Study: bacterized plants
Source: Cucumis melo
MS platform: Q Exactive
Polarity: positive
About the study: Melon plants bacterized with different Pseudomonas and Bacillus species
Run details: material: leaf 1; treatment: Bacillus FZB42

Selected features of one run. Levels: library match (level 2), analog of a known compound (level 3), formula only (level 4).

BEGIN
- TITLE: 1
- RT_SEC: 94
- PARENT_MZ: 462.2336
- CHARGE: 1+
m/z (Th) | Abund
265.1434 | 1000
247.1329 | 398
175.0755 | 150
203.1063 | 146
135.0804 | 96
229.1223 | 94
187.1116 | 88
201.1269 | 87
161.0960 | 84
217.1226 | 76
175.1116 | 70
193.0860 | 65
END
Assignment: C21H36NO10+; most likely C21H32O10 as [M+NH4]+. No structure assigned. Confidence 0.97.
Peaks: 265.1434 C15H21O4+; 247.1329 C15H19O3+; 229.1223 C15H17O2+; 217.1226 C14H17O2+; 203.1063 C13H15O2+; 201.1269 C14H17O+; 193.0860 C11H13O3+; 187.1116 C13H15O+; 175.1116 C12H15O+; 175.0755 C11H11O2+; 161.0960 C11H13O+; 135.0804 C9H11O+
Possible structures for C21H32O10 [M+NH4]+ (probability): dihydrophaseic acid 4-O-glucoside, CC(C=CC1(O)C2(C)COC1(C)CC(OC1OC(CO)C(O)C(O)C1O)C2)=CC(=O)O, p=0.27; CC1C2(OC3OC(CO)C(O)C(O)C3O)CC34CC(=O)OC3(CC(O)C4C)C1(C)CO2, p=0.05; none of these, p=0.68

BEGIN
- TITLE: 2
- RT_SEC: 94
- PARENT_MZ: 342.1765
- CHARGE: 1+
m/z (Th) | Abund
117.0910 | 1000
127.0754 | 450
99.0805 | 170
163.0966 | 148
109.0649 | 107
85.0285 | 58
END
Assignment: C13H28NO9+; most likely C13H24O9 as [M+NH4]+. No structure assigned. Confidence 0.99.
Peaks: 163.0966 C7H15O4+; 127.0754 C7H11O2+; 117.0910 C6H13O2+; 109.0649 C7H9O+; 99.0805 C6H11O+; 85.0285 C4H5O2+

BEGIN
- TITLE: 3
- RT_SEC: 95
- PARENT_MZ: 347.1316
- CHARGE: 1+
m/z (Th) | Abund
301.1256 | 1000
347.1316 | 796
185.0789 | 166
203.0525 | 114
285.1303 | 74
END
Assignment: C13H24NaO9+; most likely C13H24O9 as [M+Na]+. No structure assigned. Confidence 0.99.
Peaks: 347.1316 C13H24NaO9+ precursor; 301.1256 C12H22NaO7+ (CH2O2 lost); 285.1303 C12H22NaO6+ (CH2O3 lost); 203.0525 C6H12NaO6+; 185.0789 C7H14NaO4+
Possible structures for C13H24O9 [M+Na]+ (probability): O=C(O)C(O)CCCCCOC1OC(CO)C(O)C(O)C1O (in silico), p=0.11; none of these, p=0.89

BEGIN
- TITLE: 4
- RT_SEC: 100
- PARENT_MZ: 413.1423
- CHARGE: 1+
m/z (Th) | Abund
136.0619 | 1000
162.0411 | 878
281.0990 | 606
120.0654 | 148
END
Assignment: Putatively N6-Threonylcarbamoyladenosine (C15H20N6O8, [M+H]+): CC(O)C(NC(=O)Nc1ncnc2c1ncn2C1OC(CO)C(O)C1O)C(=O)O.
Peaks: 281.0990 C10H13N6O4+ (*n1cnc2c(NC(=O)NC(C(=O)O)C(C)O)ncnc21); 162.0411 C6H4N5O+; 136.0619 C5H6N5+ protonated adenine; 120.0654 C4H10NO3+ (*NC(C(=O)O)C(C)O)

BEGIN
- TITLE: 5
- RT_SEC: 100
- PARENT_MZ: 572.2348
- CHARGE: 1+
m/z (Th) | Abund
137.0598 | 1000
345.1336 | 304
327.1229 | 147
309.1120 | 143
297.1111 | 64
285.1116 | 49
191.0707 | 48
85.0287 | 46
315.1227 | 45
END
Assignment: C26H38NO13+; most likely C26H34O13 as [M+NH4]+. No structure assigned. Confidence 1.00.
Peaks: 345.1336 C19H21O6+; 315.1227 C18H19O5+; 309.1120 C19H17O4+; 285.1116 C17H17O4+; 191.0707 C11H11O3+; 137.0598 C8H9O2+; 85.0287 C4H5O2+
Possible structures for C26H34O13 [M+NH4]+ (probability): COc1cc(C2OCC(O)(Cc3ccc(OC4OC(CO)C(O)C(O)C4O)c(OC)c3)C2(O)CO)ccc1O, p=0.06; COc1cc(CC2(O)COC(c3ccc(OC4OC(CO)C(O)C(O)C4O)c(OC)c3)C2(O)CO)ccc1O, p=0.04; none of these, p=0.90

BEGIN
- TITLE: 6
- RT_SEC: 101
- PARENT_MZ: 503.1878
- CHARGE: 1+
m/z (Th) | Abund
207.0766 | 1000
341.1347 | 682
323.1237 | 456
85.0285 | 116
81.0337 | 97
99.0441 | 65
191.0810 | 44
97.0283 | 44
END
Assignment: C21H31N2O12+; most likely C21H30N2O12 as [M+H]+. No structure assigned. Confidence 0.94.
Peaks: 341.1347 C15H21N2O7+; 323.1237 C15H19N2O6+; 207.0766 C10H11N2O3+; 191.0810 C10H11N2O2+; 99.0441 C5H7O2+; 97.0283 C5H5O2+; 85.0285 C4H5O2+; 81.0337 C5H5O+

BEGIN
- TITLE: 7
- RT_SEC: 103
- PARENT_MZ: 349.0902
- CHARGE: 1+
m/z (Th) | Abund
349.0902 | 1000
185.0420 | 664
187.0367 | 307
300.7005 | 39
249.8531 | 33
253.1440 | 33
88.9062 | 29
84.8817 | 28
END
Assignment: C15H18NaO8+; most likely C15H18O8 as [M+Na]+. No structure assigned. Confidence 0.95.
Peaks: 349.0902 C15H18NaO8+ precursor; 187.0367 C9H8NaO3+; 185.0420 C6H10NaO5+
Possible structures for C15H18O8 [M+Na]+ (probability): O=C(O)C=Cc1ccccc1OC1OC(CO)C(O)C(O)C1O, p=0.30; O=C(C=C(O)c1ccccc1)OC1OC(CO)C(O)C(O)C1O, p=0.03; none of these, p=0.67

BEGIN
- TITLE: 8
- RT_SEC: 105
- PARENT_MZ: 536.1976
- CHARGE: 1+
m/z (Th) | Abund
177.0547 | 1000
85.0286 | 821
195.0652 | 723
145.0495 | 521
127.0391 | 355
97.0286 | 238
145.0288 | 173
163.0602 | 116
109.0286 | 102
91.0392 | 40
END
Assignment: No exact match. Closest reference: Glucopyranoside, 2-hydroxy-4-(2-propen-1-yl)phenyl 6-O-beta-D-glucopyranosyl-, CC=Cc1ccc(OC2OC(COC3OC(CO)C(O)C(O)C3O)C(O)C(O)C2O)c(O)c1 ([M+NH4]+ 492.2076), shifted by +43.9898 (+CO2). Likely C22H30O14, observed as [M+NH4]+. The formula is firmer than the structure.
Peaks: 195.0652 C10H11O4+; 177.0547 C10H9O3+; 163.0602 C6H11O5+; 145.0495 C6H9O4+; 127.0391 C6H7O3+; 109.0286 C6H5O2+; 97.0286 C5H5O2+; 91.0392 C3H7O3+; 85.0286 C4H5O2+

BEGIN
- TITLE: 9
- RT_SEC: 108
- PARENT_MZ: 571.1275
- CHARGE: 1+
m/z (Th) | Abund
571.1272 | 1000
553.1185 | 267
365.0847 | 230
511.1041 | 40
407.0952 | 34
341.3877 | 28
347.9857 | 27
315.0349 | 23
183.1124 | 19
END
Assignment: Formula only (level 4): ion C27H17F2N8O5+; adduct uncertain.
Peaks: 571.1272 C27H17F2N8O5+ precursor; 553.1185 C27H15F2N8O4+ (H2O lost); 511.1041 C25H14FN7O5+•

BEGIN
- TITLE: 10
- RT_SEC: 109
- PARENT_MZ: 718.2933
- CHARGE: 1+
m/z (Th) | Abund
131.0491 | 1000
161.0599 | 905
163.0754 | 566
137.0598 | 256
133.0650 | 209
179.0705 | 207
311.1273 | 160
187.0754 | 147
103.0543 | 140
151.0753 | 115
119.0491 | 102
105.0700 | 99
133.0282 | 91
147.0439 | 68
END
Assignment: C32H48NO17+; most likely C32H44O17 as [M+NH4]+. No structure assigned. Confidence 1.00.
Peaks: 311.1273 C19H19O4+; 187.0754 C12H11O2+; 179.0705 C10H11O3+; 163.0754 C10H11O2+; 161.0599 C10H9O2+; 151.0753 C9H11O2+; 147.0439 C9H7O2+; 137.0598 C8H9O2+; 133.0650 C9H9O+; 133.0282 C8H5O2+; 131.0491 C9H7O+; 119.0491 C8H7O+; 105.0700 C8H9+; 103.0543 C8H7+
Possible structures for C32H44O17 [M+NH4]+ (probability): COc1cc(C=CCOC2OC(CO)C(O)C(O)C2O)ccc1OC(CO)C(O)c1ccc(OC2OC(CO)C(O)C(O)C2O)c(OC)c1, p=0.14; COc1cc(C=CCO)ccc1OC(CO)C(OC1OC(CO)C(O)C(O)C1O)c1ccc(OC2OC(CO)C(O)C(O)C2O)c(OC)c1 (in silico), p=0.03; none of these, p=0.83

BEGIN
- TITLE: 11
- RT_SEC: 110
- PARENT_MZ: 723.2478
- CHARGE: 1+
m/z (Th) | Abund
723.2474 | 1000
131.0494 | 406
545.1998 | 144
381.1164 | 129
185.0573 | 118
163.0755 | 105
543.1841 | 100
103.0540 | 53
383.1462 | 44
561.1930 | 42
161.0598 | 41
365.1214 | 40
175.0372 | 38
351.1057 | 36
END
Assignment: C32H44NaO17+; most likely C32H44O17 as [M+Na]+. No structure assigned. Confidence 0.99.
Peaks: 723.2474 C32H44NaO17+ precursor; 561.1930 C26H34NaO12+; 545.1998 C26H34NaO11+; 543.1841 C26H32NaO11+; 383.1462 C20H24NaO6+; 381.1164 C16H22NaO9+; 365.1214 C16H22NaO8+; 351.1057 C15H20NaO8+; 185.0573 C10H10NaO2+; 175.0372 C8H8NaO3+; 163.0755 C10H11O2+; 161.0598 C10H9O2+; 131.0494 C9H7O+; 103.0540 C8H7+

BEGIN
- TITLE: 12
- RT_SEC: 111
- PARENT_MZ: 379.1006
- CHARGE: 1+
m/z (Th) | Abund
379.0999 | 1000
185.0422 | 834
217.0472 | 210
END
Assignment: C16H20NaO9+; most likely C16H20O9 as [M+Na]+. No structure assigned. Confidence 0.93.
Peaks: 379.0999 C16H20NaO9+ precursor; 217.0472 C10H10NaO4+; 185.0422 C6H10NaO5+
Possible structures for C16H20O9 [M+Na]+ (probability): COc1cc(C=CC(=O)O)ccc1OC1OC(CO)C(O)C(O)C1O, p=0.30; COc1ccc(C=CC(=O)O)cc1OC1OC(CO)C(O)C(O)C1O, p=0.13; Gentiopicroside, C=CC1C2=CCOC(=O)C2=COC1OC1OC(CO)C(O)C(O)C1O, p=0.12; COc1ccc(C=CC(=O)O)c(OC2OC(CO)C(O)C(O)C2O)c1, p=0.05; none of these, p=0.40

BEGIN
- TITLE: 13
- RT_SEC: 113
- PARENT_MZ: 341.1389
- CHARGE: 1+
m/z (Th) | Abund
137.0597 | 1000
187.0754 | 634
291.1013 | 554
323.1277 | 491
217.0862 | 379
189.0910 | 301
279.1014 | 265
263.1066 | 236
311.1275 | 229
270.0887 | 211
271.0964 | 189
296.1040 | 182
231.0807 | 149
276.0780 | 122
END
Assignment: Ion formula C20H21O5+; adduct and structure open. Confidence 1.00.
Peaks: 323.1277 C20H19O4+ (H2O lost); 311.1275 C19H19O4+ (CH2O lost); 296.1040 C18H16O4+•; 291.1013 C19H15O3+ (CH6O2 lost); 279.1014 C18H15O3+ (C2H6O2 lost); 276.0780 C18H12O3+•; 271.0964 C16H15O4+ (C4H6O lost); 270.0887 C16H14O4+•; 263.1066 C18H15O2+ (C2H6O3 lost); 231.0807 C17H11O+; 217.0862 C13H13O3+; 189.0910 C12H13O2+; 187.0754 C12H11O2+; 137.0597 C8H9O2+

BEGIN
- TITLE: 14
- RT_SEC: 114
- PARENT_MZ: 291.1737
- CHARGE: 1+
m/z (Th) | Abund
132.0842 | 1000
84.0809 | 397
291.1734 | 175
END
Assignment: C13H27N2O3S+; most likely C13H26N2O3S as [M+H]+. No structure assigned. Class: Carboxylic acids and derivatives. Confidence 0.99.
Peaks: 291.1734 C13H27N2O3S+ precursor; 132.0842 C6H14NS+; 84.0809 C5H10N+

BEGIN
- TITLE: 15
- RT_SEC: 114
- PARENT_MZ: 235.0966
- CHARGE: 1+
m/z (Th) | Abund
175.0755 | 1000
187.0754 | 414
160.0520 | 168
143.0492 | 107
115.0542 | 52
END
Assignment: Ion formula C13H15O4+; adduct and structure open. Confidence 1.00.
Peaks: 187.0754 C12H11O2+ (CH4O2 lost); 175.0755 C11H11O2+ (C2H4O2 lost); 160.0520 C10H8O2+•; 143.0492 C10H7O+ (C3H8O3 lost); 115.0542 C9H7+
Possible structures for C13H16O5 [M+H-H2O]+ (probability): COc1cc(C2OCC3C(O)OCC23)ccc1O (in silico), p=0.11; none of these, p=0.89

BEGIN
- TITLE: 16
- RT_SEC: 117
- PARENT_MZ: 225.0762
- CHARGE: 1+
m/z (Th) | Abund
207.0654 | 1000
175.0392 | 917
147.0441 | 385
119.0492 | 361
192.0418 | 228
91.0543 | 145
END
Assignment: [M+H]+, C11H12O5, COc1cc(C=CC(=O)O)cc(OC)c1O, Sinapic acid [level 2].
Peaks: 207.0654 C11H11O4+ (H2O lost); 192.0418 C10H8O4+•; 175.0392 C10H7O3+ (CH6O2 lost); 147.0441 C9H7O2+ coumaroyl acylium; 119.0492 C8H7O+; 91.0543 C7H7+ benzyl/tropylium

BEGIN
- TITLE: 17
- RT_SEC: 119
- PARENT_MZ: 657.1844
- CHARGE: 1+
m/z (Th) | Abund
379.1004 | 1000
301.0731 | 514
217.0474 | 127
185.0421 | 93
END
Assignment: No confident match or formula.

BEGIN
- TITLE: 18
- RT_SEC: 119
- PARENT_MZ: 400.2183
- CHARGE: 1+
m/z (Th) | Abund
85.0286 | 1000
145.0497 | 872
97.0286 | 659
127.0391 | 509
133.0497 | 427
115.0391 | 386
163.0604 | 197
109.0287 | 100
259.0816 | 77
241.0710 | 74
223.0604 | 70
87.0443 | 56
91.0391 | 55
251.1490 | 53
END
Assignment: C16H34NO10+; most likely C16H30O10 as [M+NH4]+. No structure assigned. Confidence 1.00.
Peaks: 251.1490 C11H23O6+; 163.0604 C6H11O5+; 145.0497 C6H9O4+; 133.0497 C5H9O4+; 127.0391 C6H7O3+; 115.0391 C5H7O3+; 109.0287 C6H5O2+; 97.0286 C5H5O2+; 91.0391 C3H7O3+; 87.0443 C4H7O2+; 85.0286 C4H5O2+
Possible structures for C16H30O10 [M+NH4]+ (probability): CC(C)CCOC1OC(COC2OCC(O)C(O)C2O)C(O)C(O)C1O, p=0.13; CCCCCOC1OC(COC2OCC(O)C(O)C2O)C(O)C(O)C1O (in silico), p=0.07; none of these, p=0.80

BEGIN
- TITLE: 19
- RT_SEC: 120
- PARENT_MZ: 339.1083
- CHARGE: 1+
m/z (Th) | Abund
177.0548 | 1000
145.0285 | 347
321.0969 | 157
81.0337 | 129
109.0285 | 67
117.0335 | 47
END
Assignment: Ion formula C16H19O8+; adduct and structure open. Confidence 1.00.
Peaks: 321.0969 C16H17O7+ (H2O lost); 177.0548 C10H9O3+; 145.0285 C9H5O2+; 117.0335 C8H5O+; 109.0285 C6H5O2+; 81.0337 C5H5O+

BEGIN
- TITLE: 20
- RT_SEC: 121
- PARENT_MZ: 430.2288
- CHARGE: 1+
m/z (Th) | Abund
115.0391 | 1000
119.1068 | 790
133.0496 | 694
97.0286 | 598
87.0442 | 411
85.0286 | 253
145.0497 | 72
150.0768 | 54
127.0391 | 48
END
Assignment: C17H36NO11+; most likely C17H32O11 as [M+NH4]+. No structure assigned. Confidence 0.96.
Peaks: 150.0768 C5H12NO4+; 145.0497 C6H9O4+; 133.0496 C5H9O4+; 127.0391 C6H7O3+; 119.1068 C6H15O2+; 115.0391 C5H7O3+; 97.0286 C5H5O2+; 87.0442 C4H7O2+; 85.0286 C4H5O2+

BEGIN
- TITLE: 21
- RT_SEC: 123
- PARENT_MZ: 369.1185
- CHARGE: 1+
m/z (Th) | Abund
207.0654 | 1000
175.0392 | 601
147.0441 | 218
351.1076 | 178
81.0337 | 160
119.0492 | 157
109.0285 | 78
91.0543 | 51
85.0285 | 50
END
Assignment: Ion formula C17H21O9+; adduct and structure open. Confidence 1.00.
Peaks: 351.1076 C17H19O8+ (H2O lost); 207.0654 C11H11O4+; 175.0392 C10H7O3+; 147.0441 C9H7O2+; 119.0492 C8H7O+; 109.0285 C6H5O2+; 91.0543 C7H7+; 85.0285 C4H5O2+; 81.0337 C5H5O+

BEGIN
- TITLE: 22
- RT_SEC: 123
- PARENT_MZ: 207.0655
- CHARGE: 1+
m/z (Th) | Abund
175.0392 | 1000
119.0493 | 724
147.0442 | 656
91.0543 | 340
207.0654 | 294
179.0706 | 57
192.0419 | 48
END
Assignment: Ion formula C11H11O4+; adduct and structure open. Class: Cinnamic acids and derivatives. Confidence 1.00.
Peaks: 207.0654 C11H11O4+ precursor; 179.0706 C10H11O3+ (CO lost); 175.0392 C10H7O3+ (CH4O lost); 147.0442 C9H7O2+ (C2H4O2 lost); 119.0493 C8H7O+ (C3H4O3 lost); 91.0543 C7H7+

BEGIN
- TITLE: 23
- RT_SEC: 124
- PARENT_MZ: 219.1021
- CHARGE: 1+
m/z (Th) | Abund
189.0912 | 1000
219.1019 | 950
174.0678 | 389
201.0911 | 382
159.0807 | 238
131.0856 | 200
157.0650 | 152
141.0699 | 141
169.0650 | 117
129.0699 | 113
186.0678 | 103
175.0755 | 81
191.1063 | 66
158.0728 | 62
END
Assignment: Ion formula C13H15O3+; adduct and structure open. Confidence 1.00.
Peaks: 219.1019 C13H15O3+ precursor; 201.0911 C13H13O2+ (H2O lost); 191.1063 C12H15O2+ (CO lost); 189.0912 C12H13O2+ (CH2O lost); 186.0678 C12H10O2+•; 175.0755 C11H11O2+ (C2H4O lost); 174.0678 C11H10O2+•; 169.0650 C12H9O+ (CH6O2 lost); 159.0807 C11H11O+ (C2H4O2 lost); 157.0650 C11H9O+ (C2H6O2 lost); 141.0699 C11H9+ (C2H6O3 lost); 131.0856 C10H11+ (C3H4O3 lost); 129.0699 C10H9+ (C3H6O3 lost)

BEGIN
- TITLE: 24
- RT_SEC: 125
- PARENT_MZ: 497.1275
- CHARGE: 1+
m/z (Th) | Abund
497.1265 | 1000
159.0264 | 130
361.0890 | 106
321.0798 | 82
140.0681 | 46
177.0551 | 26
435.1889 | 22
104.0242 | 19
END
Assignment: C20H26NaO13+; most likely C20H26O13 as [M+Na]+. No structure assigned. Confidence 0.98.
Peaks: 497.1265 C20H26NaO13+ precursor; 361.0890 C16H18NaO8+; 321.0798 C10H18NaO10+; 177.0551 C10H9O3+; 159.0264 C4H8NaO5+

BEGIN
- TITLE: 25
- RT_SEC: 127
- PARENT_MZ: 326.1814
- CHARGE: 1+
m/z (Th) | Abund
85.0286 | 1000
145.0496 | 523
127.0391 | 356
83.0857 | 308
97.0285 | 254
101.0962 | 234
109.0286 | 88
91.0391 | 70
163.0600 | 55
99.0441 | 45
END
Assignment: C13H28NO8+; most likely C13H24O8 as [M+NH4]+. No structure assigned. Confidence 0.98.
Peaks: 163.0600 C6H11O5+; 145.0496 C6H9O4+; 127.0391 C6H7O3+; 109.0286 C6H5O2+; 101.0962 C6H13O+; 99.0441 C5H7O2+; 97.0285 C5H5O2+; 91.0391 C3H7O3+; 85.0286 C4H5O2+; 83.0857 C6H11+

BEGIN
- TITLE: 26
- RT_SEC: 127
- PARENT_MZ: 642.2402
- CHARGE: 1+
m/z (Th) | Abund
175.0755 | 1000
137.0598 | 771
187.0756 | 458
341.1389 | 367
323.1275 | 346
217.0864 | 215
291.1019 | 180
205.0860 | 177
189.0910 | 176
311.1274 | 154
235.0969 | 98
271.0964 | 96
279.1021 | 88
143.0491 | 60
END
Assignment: C29H40NO15+; most likely C29H36O15 as [M+NH4]+. No structure assigned. Confidence 0.99.
Peaks: 341.1389 C20H21O5+; 323.1275 C20H19O4+; 311.1274 C19H19O4+; 291.1019 C19H15O3+; 279.1021 C18H15O3+; 271.0964 C16H15O4+; 235.0969 C13H15O4+; 217.0864 C13H13O3+; 205.0860 C12H13O3+; 189.0910 C12H13O2+; 187.0756 C12H11O2+; 175.0755 C11H11O2+; 143.0491 C10H7O+; 137.0598 C8H9O2+

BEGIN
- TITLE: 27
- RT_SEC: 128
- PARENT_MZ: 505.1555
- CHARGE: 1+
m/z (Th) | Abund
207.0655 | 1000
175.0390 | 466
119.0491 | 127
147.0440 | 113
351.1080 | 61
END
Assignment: Ion formula C21H29O14+; adduct and structure open. Confidence 1.00.
Peaks: 351.1080 C17H19O8+; 207.0655 C11H11O4+; 175.0390 C10H7O3+; 147.0440 C9H7O2+; 119.0491 C8H7O+

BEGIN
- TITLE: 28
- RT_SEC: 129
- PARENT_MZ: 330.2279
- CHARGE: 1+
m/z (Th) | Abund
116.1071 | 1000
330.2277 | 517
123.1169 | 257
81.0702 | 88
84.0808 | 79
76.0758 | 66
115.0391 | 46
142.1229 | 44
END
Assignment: C17H32NO5+; most likely C17H31NO5 as [M+H]+. No structure assigned. Confidence 0.97.
Peaks: 330.2277 C17H32NO5+ precursor; 142.1229 C8H16NO+; 123.1169 C9H15+; 116.1071 C6H14NO+; 115.0391 C5H7O3+; 84.0808 C5H10N+; 81.0702 C6H9+; 76.0758 C3H10NO+
Possible structures for C17H31NO5 [M+H]+ (probability): COCCN1C(C)(C)CC(OC(=O)CCCC(=O)O)CC1(C)C (in silico), p=0.09; COCCN1C(C)(C)CC(OC(=O)CCC(=O)OC)CC1(C)C (in silico), p=0.06; none of these, p=0.85

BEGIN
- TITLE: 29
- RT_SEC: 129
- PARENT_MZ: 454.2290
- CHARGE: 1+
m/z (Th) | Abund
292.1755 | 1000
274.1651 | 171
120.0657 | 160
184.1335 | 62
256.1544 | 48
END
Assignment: Ion formula C19H36NO11+; adduct and structure open. Confidence 0.93.
Peaks: 292.1755 C13H26NO6+; 274.1651 C13H24NO5+; 256.1544 C13H22NO4+; 184.1335 C10H18NO2+; 120.0657 C4H10NO3+

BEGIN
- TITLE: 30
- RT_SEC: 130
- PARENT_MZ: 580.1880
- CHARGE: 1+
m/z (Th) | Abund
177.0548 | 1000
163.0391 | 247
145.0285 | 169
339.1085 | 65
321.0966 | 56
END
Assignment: C23H34NO16+; most likely C23H30O16 as [M+NH4]+. No structure assigned. This ion alone may not settle the call. Confidence 0.79.
Peaks: 339.1085 C16H19O8+; 321.0966 C16H17O7+; 177.0548 C10H9O3+; 163.0391 C9H7O3+; 145.0285 C9H5O2+

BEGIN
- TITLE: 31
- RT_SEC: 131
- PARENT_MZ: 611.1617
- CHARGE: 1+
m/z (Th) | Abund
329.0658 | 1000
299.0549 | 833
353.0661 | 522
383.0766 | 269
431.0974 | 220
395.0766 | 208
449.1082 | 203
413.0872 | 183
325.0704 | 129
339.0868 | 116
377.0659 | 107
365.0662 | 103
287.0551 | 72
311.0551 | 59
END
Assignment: Ion formula C27H31O16+; adduct and structure open. Class: Flavonoids. Confidence 1.00.
Peaks: 449.1082 C21H21O11+; 431.0974 C21H19O10+; 413.0872 C21H17O9+; 383.0766 C20H15O8+; 353.0661 C19H13O7+; 339.0868 C19H15O6+; 329.0658 C17H13O7+; 325.0704 C18H13O6+; 311.0551 C17H11O6+; 299.0549 C16H11O6+; 287.0551 C15H11O6+

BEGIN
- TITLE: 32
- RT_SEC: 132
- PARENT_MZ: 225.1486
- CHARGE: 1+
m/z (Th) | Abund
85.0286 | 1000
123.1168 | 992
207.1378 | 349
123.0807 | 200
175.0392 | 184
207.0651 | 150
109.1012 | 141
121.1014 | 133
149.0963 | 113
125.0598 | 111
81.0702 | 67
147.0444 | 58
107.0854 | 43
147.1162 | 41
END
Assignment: Ion formula C13H21O3+; adduct and structure open. Confidence 1.00.
Peaks: 207.1378 C13H19O2+ (H2O lost); 149.0963 C10H13O+ (C3H8O2 lost); 147.1162 C11H15+ (C2H6O3 lost); 125.0598 C7H9O2+; 123.1168 C9H15+; 123.0807 C8H11O+; 121.1014 C9H13+; 109.1012 C8H13+; 107.0854 C8H11+; 85.0286 C4H5O2+; 81.0702 C6H9+

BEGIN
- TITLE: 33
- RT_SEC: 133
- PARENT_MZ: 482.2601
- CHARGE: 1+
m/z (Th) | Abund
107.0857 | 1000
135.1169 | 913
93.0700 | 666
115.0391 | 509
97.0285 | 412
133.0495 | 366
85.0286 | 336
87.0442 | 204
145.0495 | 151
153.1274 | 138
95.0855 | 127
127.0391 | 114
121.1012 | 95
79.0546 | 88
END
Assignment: C21H40NO11+; most likely C21H36O11 as [M+NH4]+. No structure assigned. Class: Prenol lipids. Confidence 0.99.
Peaks: 153.1274 C10H17O+; 145.0495 C6H9O4+; 135.1169 C10H15+; 133.0495 C5H9O4+; 127.0391 C6H7O3+; 121.1012 C9H13+; 115.0391 C5H7O3+; 107.0857 C8H11+; 97.0285 C5H5O2+; 95.0855 C7H11+; 93.0700 C7H9+; 87.0442 C4H7O2+; 85.0286 C4H5O2+; 79.0546 C6H7+
